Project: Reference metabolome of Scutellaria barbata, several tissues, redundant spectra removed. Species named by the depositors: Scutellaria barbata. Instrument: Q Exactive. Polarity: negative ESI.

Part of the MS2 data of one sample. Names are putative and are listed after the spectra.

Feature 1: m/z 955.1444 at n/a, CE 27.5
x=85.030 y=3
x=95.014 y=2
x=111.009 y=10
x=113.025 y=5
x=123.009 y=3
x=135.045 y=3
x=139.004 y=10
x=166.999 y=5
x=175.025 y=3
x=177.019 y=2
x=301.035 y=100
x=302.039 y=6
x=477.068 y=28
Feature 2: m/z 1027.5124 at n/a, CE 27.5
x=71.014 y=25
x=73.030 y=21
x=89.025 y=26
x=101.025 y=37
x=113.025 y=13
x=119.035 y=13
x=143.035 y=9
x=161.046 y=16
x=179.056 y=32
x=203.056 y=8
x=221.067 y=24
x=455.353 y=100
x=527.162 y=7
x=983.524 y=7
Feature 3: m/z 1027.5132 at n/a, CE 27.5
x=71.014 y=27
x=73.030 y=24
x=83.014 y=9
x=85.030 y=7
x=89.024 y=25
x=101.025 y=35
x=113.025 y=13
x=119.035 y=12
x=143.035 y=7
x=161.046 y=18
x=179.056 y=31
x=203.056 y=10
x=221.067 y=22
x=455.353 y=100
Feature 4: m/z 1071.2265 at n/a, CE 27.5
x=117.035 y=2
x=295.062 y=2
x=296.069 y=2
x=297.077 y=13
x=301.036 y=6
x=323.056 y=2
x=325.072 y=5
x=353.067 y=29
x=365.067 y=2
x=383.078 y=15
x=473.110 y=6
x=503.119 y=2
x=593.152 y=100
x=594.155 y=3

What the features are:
1 (955.1444): Composition C42H35O26-; not identified further. Class: Flavonoids.
2 (1027.5124): C51H79O21-; most likely C51H80O21 as [M-H]-. No structure assigned.
3 (1027.5132): C51H79O21-; most likely C51H80O21 as [M-H]-. No structure assigned.
4 (1071.2265): Composition C48H47O28-; not identified further.
